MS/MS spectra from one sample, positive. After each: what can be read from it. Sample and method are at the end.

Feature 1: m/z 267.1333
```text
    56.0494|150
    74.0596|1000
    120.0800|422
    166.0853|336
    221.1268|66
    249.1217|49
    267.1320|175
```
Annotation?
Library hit: H-Thr-Phe-OH; C13H18N2O4; [M+H]+; CC(O)C(N)C(=O)NC(Cc1ccccc1)C(=O)O. (Organic acids and derivatives > Carboxylic acids and derivatives). Elutes at 3.1 min.
Peaks: m/z 56.0494 C3H6N+; m/z 74.0596 C3H8NO+; m/z 120.0800 C8H10N+ phenylalanine immonium; m/z 267.1320 C13H19N2O4+ (precursor)

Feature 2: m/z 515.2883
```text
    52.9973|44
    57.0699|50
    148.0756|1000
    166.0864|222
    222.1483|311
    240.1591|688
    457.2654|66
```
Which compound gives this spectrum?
No confident match or formula. Elutes at 2.5 min.

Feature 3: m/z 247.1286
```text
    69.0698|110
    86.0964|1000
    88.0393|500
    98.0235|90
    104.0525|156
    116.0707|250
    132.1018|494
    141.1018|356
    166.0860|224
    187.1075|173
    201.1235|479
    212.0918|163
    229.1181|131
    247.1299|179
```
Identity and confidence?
Formula C10H18N2O5, ion [M+H]+. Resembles aspartylleucine (OC(=O)CC(N)C(=O)NC(CC(C)C)C(=O)O) but not peak for peak; possibly an isomer. Class: Carboxylic acids and derivatives. Elutes at 2.5 min.
Peaks: m/z 69.0698 C5H9+; m/z 86.0964 C5H12N+; m/z 88.0393 C3H6NO2+; m/z 98.0235 C4H4NO2+; m/z 116.0707 C5H10NO2+; m/z 132.1018 C6H14NO2+; m/z 141.1018 C7H13N2O+; m/z 166.0860 C9H12NO2+ loss of CH7NO3; m/z 187.1075 C8H15N2O3+ loss of C2H4O2; m/z 201.1235 C9H17N2O3+ loss of CH2O2; m/z 212.0918 C10H14NO4+ loss of H2O + NH3; m/z 229.1181 C10H17N2O4+ loss of H2O; m/z 247.1299 C10H19N2O5+ (precursor)

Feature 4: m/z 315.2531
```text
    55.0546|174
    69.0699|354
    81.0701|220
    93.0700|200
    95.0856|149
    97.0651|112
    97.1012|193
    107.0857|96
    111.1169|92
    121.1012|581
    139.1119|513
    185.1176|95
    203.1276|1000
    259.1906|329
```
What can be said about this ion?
[M+H]+, C18H34O4, CCCCOC(=O)CCCCCCCCC(=O)OCCCC, Dibutyl sebacate [level 2]. Belongs to Lipids and lipid-like molecules > Fatty Acyls. Elutes at 1.6 min.
Peaks: m/z 55.0546 C4H7+; m/z 69.0699 C5H9+; m/z 81.0701 C6H9+; m/z 93.0700 C7H9+; m/z 95.0856 C7H11+; m/z 97.0651 C6H9O+; m/z 97.1012 C7H13+; m/z 107.0857 C8H11+; m/z 111.1169 C8H15+; m/z 121.1012 C9H13+; m/z 139.1119 C9H15O+; m/z 185.1176 C10H17O3+; m/z 203.1276 C10H19O4+; m/z 259.1906 C14H27O4+ loss of C4H8

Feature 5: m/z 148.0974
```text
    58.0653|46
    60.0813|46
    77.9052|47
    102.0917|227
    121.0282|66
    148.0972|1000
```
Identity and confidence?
Ion formula C6H14NO3+; adduct and structure open. Class: Carboxylic acids and derivatives. (p = 0.99). Elutes at 4.2 min.
Peaks: m/z 58.0653 C3H8N+ loss of C3H6O3; m/z 60.0813 C3H10N+ loss of C3H4O3; m/z 102.0917 C5H12NO+ loss of CH2O2; m/z 148.0972 C6H14NO3+ (precursor)

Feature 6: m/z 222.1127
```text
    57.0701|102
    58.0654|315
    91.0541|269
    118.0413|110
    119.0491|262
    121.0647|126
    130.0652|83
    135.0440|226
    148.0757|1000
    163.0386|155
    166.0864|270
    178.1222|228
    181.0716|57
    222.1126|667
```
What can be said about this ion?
Ion formula C12H16NO3+; adduct and structure open. (p = 0.99). Elutes at 2.0 min.
Peaks: m/z 57.0701 C4H9+; m/z 58.0654 C3H8N+; m/z 91.0541 C7H7+; m/z 118.0413 C8H6O+•; m/z 119.0491 C8H7O+; m/z 121.0647 C8H9O+; m/z 130.0652 C9H8N+ loss of C3H8O3; m/z 135.0440 C8H7O2+ loss of C4H9NO; m/z 148.0757 C9H10NO+ loss of C3H6O2; m/z 163.0386 C9H7O3+ loss of C3H9N; m/z 166.0864 C9H12NO2+ loss of C3H4O; m/z 178.1222 C11H16NO+ loss of CO2; m/z 222.1126 C12H16NO3+ (precursor)

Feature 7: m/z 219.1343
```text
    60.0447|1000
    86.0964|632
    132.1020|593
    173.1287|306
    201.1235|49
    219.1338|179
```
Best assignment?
[M+H]+, C9H18N2O4, CC(C)CC(NC(=O)C(N)CO)C(=O)O, Serylleucine [level 2] Stereochemistry is not determined. Class: Organic acids and derivatives / Carboxylic acids and derivatives. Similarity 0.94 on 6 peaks. Elutes at 2.0 min.
Peaks: m/z 60.0447 C2H6NO+; m/z 86.0964 C5H12N+; m/z 132.1020 C6H14NO2+ loss of C3H5NO2; m/z 173.1287 C8H17N2O2+ loss of CH2O2; m/z 201.1235 C9H17N2O3+ loss of H2O; m/z 219.1338 C9H19N2O4+ (precursor)

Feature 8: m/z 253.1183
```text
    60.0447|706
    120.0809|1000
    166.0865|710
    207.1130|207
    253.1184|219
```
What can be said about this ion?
[M+H]+ of C12H16N2O4. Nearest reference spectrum Ser-phe, NC(CO)C(=O)NC(Cc1ccccc1)C(=O)O; the fit is partial, so an isomer is as likely. (Carboxylic acids and derivatives). Elutes at 2.9 min.
Peaks: m/z 60.0447 C2H6NO+; m/z 120.0809 C8H10N+; m/z 166.0865 C9H12NO2+ loss of C3H5NO2; m/z 207.1130 C11H15N2O2+ loss of CH2O2; m/z 253.1184 C12H17N2O4+ (precursor)

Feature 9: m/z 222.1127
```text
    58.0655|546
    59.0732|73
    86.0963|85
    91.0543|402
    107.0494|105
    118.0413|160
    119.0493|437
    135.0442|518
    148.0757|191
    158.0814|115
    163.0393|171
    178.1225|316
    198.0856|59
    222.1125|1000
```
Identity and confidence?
Ion formula C12H16NO3+; adduct and structure open. (p = 1.00). Elutes at 1.1 min.
Peaks: m/z 58.0655 C3H8N+; m/z 86.0963 C5H12N+; m/z 91.0543 C7H7+; m/z 107.0494 C7H7O+; m/z 118.0413 C8H6O+•; m/z 119.0493 C8H7O+; m/z 135.0442 C8H7O2+ loss of C4H9NO; m/z 148.0757 C9H10NO+ loss of C3H6O2; m/z 158.0814 C7H12NO3+ loss of C5H4; m/z 163.0393 C9H7O3+ loss of C3H9N; m/z 178.1225 C11H16NO+ loss of CO2; m/z 222.1125 C12H16NO3+ (precursor)

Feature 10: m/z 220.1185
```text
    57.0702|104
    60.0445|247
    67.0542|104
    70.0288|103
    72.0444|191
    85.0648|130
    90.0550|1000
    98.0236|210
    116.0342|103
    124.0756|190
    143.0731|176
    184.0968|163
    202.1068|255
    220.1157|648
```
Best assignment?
Tentative: pantothenic acid (C9H17NO5, [M+H]+), CC(C)(CO)C(O)C(=O)NCCC(=O)O, or a close isomer. Class: Organooxygen compounds. Elutes at 2.1 min.
Peaks: m/z 57.0702 C4H9+; m/z 67.0542 C5H7+; m/z 70.0288 C3H4NO+; m/z 72.0444 C3H6NO+; m/z 85.0648 C5H9O+; m/z 90.0550 C3H8NO2+; m/z 98.0236 C4H4NO2+; m/z 116.0342 C4H6NO3+; m/z 124.0756 C7H10NO+ loss of C2H8O4; m/z 184.0968 C9H14NO3+ loss of 2 H2O; m/z 202.1068 C9H16NO4+ loss of H2O; m/z 220.1157 C9H18NO5+ (precursor)

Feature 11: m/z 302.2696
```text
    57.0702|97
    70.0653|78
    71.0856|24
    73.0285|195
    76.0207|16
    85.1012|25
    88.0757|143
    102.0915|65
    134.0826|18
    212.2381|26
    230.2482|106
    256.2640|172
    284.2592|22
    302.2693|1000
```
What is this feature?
Ion C17H36NO3+, likely [M+H]+ of C17H35NO3; structure open. (p = 0.76). Elutes at 6.1 min.
Peaks: m/z 57.0702 C4H9+; m/z 70.0653 C4H8N+; m/z 71.0856 C5H11+; m/z 73.0285 C3H5O2+; m/z 85.1012 C6H13+; m/z 88.0757 C4H10NO+; m/z 102.0915 C5H12NO+; m/z 212.2381 C14H30N+ loss of C3H6O3; m/z 230.2482 C14H32NO+ loss of C3H4O2; m/z 256.2640 C16H34NO+ loss of CH2O2; m/z 284.2592 C17H34NO2+ loss of H2O; m/z 302.2693 C17H36NO3+ (precursor)

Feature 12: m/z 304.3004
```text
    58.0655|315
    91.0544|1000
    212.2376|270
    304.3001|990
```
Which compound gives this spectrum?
[M]+ of C21H38N: Benzododecinium, CCCCCCCCCCCC[N+](C)(C)Cc1ccccc1, or an isomer much like it. Class: Benzene and substituted derivatives. (p = 0.97). Elutes at 6.7 min.
Peaks: m/z 58.0655 C3H8N+; m/z 91.0544 C7H7+; m/z 212.2376 C14H30N+ loss of C7H8; m/z 304.3001 C21H38N+ (precursor)
Chance of each structure for C21H38N [M]+: Benzododecinium, CCCCCCCCCCCC[N+](C)(C)Cc1ccccc1 (97%); not listed (3%)

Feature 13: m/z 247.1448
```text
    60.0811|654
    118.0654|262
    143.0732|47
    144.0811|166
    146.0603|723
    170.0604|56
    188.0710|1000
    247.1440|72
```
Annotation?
Putatively Hypaphorine (C14H18N2O2, [M+H]+): C[N+](C)(C)C(Cc1c[nH]c2ccccc12)C(=O)[O-]. Compound class: Organic acids and derivatives > Carboxylic acids and derivatives. Elutes at 3.3 min.
Peaks: m/z 60.0811 C3H10N+ protonated trimethylamine; m/z 118.0654 C8H8N+; m/z 144.0811 C10H10N+; m/z 146.0603 C9H8NO+; m/z 170.0604 C11H8NO+ loss of C3H11NO; m/z 188.0710 C11H10NO2+ loss of C3H9N; m/z 247.1440 C14H19N2O2+ (precursor)

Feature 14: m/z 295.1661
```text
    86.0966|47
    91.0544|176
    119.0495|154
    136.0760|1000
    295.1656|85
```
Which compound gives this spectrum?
[M+H]+ of C15H22N2O4: H-Tyr-Leu-OH, CC(C)CC(NC(=O)C(N)Cc1ccc(O)cc1)C(=O)O, or an isomer much like it. Class: Carboxylic acids and derivatives. (p = 0.95). Elutes at 3.5 min.
Peaks: m/z 86.0966 C5H12N+; m/z 91.0544 C7H7+; m/z 119.0495 C8H7O+; m/z 136.0760 C8H10NO+; m/z 295.1656 C15H23N2O4+ (precursor)
Chance of each structure for C15H22N2O4 [M+H]+: H-Tyr-Leu-OH, CC(C)CC(NC(=O)C(N)Cc1ccc(O)cc1)C(=O)O (40%); H-Tyr-Ile-OH, CCC(C)C(NC(=O)C(N)Cc1ccc(O)cc1)C(=O)O (9%); not listed (51%)

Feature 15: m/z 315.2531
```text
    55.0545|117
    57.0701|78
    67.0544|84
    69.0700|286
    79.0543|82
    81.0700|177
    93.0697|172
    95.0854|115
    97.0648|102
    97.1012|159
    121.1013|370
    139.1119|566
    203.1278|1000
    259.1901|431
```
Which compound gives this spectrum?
Putatively Dibutyl sebacate (C18H34O4, [M+H]+): CCCCOC(=O)CCCCCCCCC(=O)OCCCC. (Fatty Acyls). Elutes at 1.1 min.
Peaks: m/z 55.0545 C4H7+; m/z 57.0701 C4H9+; m/z 67.0544 C5H7+; m/z 69.0700 C5H9+; m/z 79.0543 C6H7+; m/z 81.0700 C6H9+; m/z 93.0697 C7H9+; m/z 95.0854 C7H11+; m/z 97.0648 C6H9O+; m/z 97.1012 C7H13+; m/z 121.1013 C9H13+; m/z 139.1119 C9H15O+; m/z 203.1278 C10H19O4+; m/z 259.1901 C14H27O4+ loss of C4H8

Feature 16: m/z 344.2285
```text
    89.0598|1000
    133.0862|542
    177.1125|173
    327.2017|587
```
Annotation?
C14H30O8, seen as [M+NH4]+; assigned to heptaethylene glycol, OCCOCCOCCOCCOCCOCCOCCO. Class: Organooxygen compounds. (p = 0.96). Elutes at 3.7 min.
Peaks: m/z 89.0598 C4H9O2+; m/z 133.0862 C6H13O3+; m/z 177.1125 C8H17O4+; m/z 327.2017 C14H31O8+ loss of NH3
Chance of each structure for C14H30O8 [M+NH4]+: heptaethylene glycol, OCCOCCOCCOCCOCCOCCOCCO (96%); not listed (4%)

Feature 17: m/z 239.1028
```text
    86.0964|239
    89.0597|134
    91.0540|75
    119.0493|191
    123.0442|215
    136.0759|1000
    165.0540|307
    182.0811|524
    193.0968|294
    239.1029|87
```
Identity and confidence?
Neutral formula C11H14N2O4 ([M+H]+); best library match Gly-Tyr, SMILES C(Cc1ccc(O)cc1)(NC(=O)CN)C(=O)O. Belongs to Carboxylic acids and derivatives. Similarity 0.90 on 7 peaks. Elutes at 1.1 min.
Peaks: m/z 91.0540 C7H7+ benzyl/tropylium; m/z 119.0493 C8H7O+; m/z 123.0442 C7H7O2+; m/z 136.0759 C8H10NO+ tyrosine immonium; m/z 165.0540 C9H9O3+ loss of C2H6N2O; m/z 182.0811 C9H12NO3+ loss of C2H3NO; m/z 193.0968 C10H13N2O2+ loss of CH2O2; m/z 239.1029 C11H15N2O4+ (precursor)

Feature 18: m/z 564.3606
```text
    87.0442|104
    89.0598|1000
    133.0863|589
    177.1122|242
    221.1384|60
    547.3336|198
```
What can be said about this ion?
C24H50O13, seen as [M+NH4]+. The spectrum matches dodecaethylene glycol, OCCOCCOCCOCCOCCOCCOCCOCCOCCOCCOCCOCCO (MSI level 2). Belongs to Organic oxygen compounds / Organooxygen compounds. Elutes at 4.3 min.
Peaks: m/z 87.0442 C4H7O2+; m/z 89.0598 C4H9O2+; m/z 133.0863 C6H13O3+; m/z 177.1122 C8H17O4+; m/z 221.1384 C10H21O5+; m/z 547.3336 C24H51O13+ loss of NH3

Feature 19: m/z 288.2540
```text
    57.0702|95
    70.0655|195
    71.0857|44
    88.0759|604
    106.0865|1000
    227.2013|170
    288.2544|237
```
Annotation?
Neutral formula C16H33NO3 ([M+H]+); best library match Lauryl diethanolamide, SMILES CCCCCCCCCCCC(=O)N(CCO)CCO. Chain, branch and double-bond positions are not determined. Belongs to Lipids and lipid-like molecules > Fatty Acyls. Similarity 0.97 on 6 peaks. Elutes at 6.8 min.
Peaks: m/z 57.0702 C4H9+; m/z 70.0655 C4H8N+; m/z 71.0857 C5H11+; m/z 88.0759 C4H10NO+; m/z 106.0865 C4H12NO2+; m/z 227.2013 C14H27O2+ loss of C2H7NO; m/z 288.2544 C16H34NO3+ (precursor)

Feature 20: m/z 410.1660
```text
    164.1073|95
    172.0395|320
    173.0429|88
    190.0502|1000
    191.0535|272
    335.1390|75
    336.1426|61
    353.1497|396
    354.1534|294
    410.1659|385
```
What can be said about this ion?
Unknown. Elutes at 6.2 min.

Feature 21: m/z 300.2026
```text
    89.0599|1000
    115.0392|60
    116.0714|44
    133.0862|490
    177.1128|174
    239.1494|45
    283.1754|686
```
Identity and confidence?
C12H26O7, seen as [M+NH4]+; assigned to Hexaethylene glycol, OCCOCCOCCOCCOCCOCCO. Class: Organooxygen compounds. (p = 0.93). Elutes at 3.5 min.
Peaks: m/z 89.0599 C4H9O2+; m/z 115.0392 C5H7O3+; m/z 133.0862 C6H13O3+; m/z 239.1494 C10H23O6+ loss of C2H7NO; m/z 283.1754 C12H27O7+ loss of NH3
Chance of each structure for C12H26O7 [M+NH4]+: Hexaethylene glycol, OCCOCCOCCOCCOCCOCCO (93%); not listed (7%)

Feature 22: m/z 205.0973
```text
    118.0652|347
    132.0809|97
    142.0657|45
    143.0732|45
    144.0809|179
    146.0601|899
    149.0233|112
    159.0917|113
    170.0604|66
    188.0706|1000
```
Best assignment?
C11H12N2O2, seen as [M+H]+. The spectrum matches Tryptophan, NC(Cc1c[nH]c2ccccc12)C(=O)O (MSI level 2). (Organoheterocyclic compounds > Indoles and derivatives). Elutes at 2.8 min.
Peaks: m/z 118.0652 C8H8N+ loss of C3H5NO2; m/z 132.0809 C9H10N+ loss of C2H3NO2; m/z 142.0657 C10H8N+ loss of CH5NO2; m/z 144.0809 C10H10N+ loss of CH3NO2; m/z 146.0601 C9H8NO+ loss of C2H5NO; m/z 159.0917 C10H11N2+ tryptophan immonium; m/z 170.0604 C11H8NO+ loss of H2O + NH3; m/z 188.0706 C11H10NO2+ loss of NH3

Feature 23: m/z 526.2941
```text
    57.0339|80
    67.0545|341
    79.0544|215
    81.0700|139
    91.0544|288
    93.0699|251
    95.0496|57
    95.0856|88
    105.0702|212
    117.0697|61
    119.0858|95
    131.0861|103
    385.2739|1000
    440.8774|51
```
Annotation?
[M+H]+ of LPE 22:6, C27H44NO7P (rule-based lipid annotation). Elutes at 7.2 min.
Peaks: m/z 57.0339 C3H5O+; m/z 67.0545 C5H7+; m/z 79.0544 C6H7+; m/z 81.0700 C6H9+; m/z 91.0544 C7H7+; m/z 93.0699 C7H9+; m/z 95.0496 C6H7O+; m/z 95.0856 C7H11+; m/z 105.0702 C8H9+; m/z 117.0697 C9H9+; m/z 119.0858 C9H11+; m/z 131.0861 C10H11+; m/z 385.2739 C25H37O3+

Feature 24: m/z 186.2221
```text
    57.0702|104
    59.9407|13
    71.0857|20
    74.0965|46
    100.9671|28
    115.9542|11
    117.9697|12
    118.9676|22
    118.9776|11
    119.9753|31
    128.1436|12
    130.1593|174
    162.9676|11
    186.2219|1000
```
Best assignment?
Ion formula C12H28N+; adduct and structure open. Class: Organonitrogen compounds. (p = 1.00). Elutes at 6.0 min.
Peaks: m/z 57.0702 C4H9+; m/z 71.0857 C5H11+; m/z 74.0965 C4H12N+; m/z 128.1436 C8H18N+ loss of C4H10; m/z 130.1593 C8H20N+ loss of C4H8; m/z 186.2219 C12H28N+ (precursor)

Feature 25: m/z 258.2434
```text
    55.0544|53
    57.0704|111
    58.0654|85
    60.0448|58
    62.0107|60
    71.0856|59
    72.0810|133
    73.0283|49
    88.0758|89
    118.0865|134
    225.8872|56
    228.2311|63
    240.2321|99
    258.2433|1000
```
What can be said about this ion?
Ion formula C15H32NO2+; adduct and structure open. (p = 0.99). Elutes at 6.2 min.
Peaks: m/z 55.0544 C4H7+; m/z 57.0704 C4H9+; m/z 58.0654 C3H8N+; m/z 60.0448 C2H6NO+; m/z 71.0856 C5H11+; m/z 72.0810 C4H10N+; m/z 73.0283 C3H5O2+; m/z 88.0758 C4H10NO+; m/z 118.0865 C5H12NO2+; m/z 240.2321 C15H30NO+ loss of H2O; m/z 258.2433 C15H32NO2+ (precursor)

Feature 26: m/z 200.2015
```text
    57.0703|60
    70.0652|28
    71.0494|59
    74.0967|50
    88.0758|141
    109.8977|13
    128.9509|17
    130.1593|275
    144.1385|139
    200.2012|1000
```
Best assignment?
Ion C12H26NO+, likely [M+H]+ of C12H25NO; structure open. (p = 0.99). Elutes at 7.0 min.
Peaks: m/z 57.0703 C4H9+; m/z 70.0652 C4H8N+; m/z 71.0494 C4H7O+; m/z 74.0967 C4H12N+; m/z 88.0758 C4H10NO+; m/z 130.1593 C8H20N+ loss of C4H6O; m/z 144.1385 C8H18NO+ loss of C4H8; m/z 200.2012 C12H26NO+ (precursor)
Chance of each structure for C12H25NO [M+H]+: N,N-dibutylbutanamide, CCCCN(CCCC)C(=O)CCC (47%); not listed (53%)

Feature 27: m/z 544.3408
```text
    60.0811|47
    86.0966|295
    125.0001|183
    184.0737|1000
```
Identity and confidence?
lysophosphatidylcholine; LPC 20:4; C28H50NO7P; [M+H]+. Elutes at 7.2 min.
Peaks: m/z 60.0811 C3H10N+; m/z 86.0966 C5H12N+; m/z 125.0001 C2H6O4P+; m/z 184.0737 C5H15NO4P+

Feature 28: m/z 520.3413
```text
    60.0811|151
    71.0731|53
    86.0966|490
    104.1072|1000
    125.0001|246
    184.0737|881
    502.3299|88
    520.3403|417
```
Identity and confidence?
Lipid: LPC 18:2 (C26H50NO7P, [M+H]+). Elutes at 7.3 min.
Peaks: m/z 60.0811 C3H10N+; m/z 86.0966 C5H12N+; m/z 104.1072 C5H14NO+; m/z 125.0001 C2H6O4P+; m/z 184.0737 C5H15NO4P+; m/z 502.3299 C26H49NO6P+ loss of H2O; m/z 520.3403 C26H51NO7P+ (precursor)

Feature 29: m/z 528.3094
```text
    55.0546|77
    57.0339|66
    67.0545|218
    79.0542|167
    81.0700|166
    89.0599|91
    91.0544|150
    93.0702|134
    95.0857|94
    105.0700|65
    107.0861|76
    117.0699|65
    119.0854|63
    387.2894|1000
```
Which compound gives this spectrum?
Lipid: LPE 22:5 (C27H46NO7P, [M+H]+). Elutes at 7.3 min.
Peaks: m/z 55.0546 C4H7+; m/z 57.0339 C3H5O+; m/z 67.0545 C5H7+; m/z 79.0542 C6H7+; m/z 81.0700 C6H9+; m/z 91.0544 C7H7+; m/z 93.0702 C7H9+; m/z 95.0857 C7H11+; m/z 105.0700 C8H9+; m/z 107.0861 C8H11+; m/z 117.0699 C9H9+; m/z 119.0854 C9H11+; m/z 387.2894 C25H39O3+

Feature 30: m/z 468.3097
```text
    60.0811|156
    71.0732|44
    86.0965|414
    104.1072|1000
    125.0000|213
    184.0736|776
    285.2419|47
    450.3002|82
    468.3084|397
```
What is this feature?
Lipid: LPC 14:0 (C22H46NO7P, [M+H]+). Elutes at 6.9 min.
Peaks: m/z 60.0811 C3H10N+; m/z 86.0965 C5H12N+; m/z 104.1072 C5H14NO+; m/z 125.0000 C2H6O4P+; m/z 184.0736 C5H15NO4P+; m/z 285.2419 C17H33O3+; m/z 450.3002 C22H45NO6P+ loss of H2O; m/z 468.3084 C22H47NO7P+ (precursor)

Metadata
Source: Homo sapiens
MS platform: Q Exactive
Sample metadata: clinical group: cystic fibrosis
Study: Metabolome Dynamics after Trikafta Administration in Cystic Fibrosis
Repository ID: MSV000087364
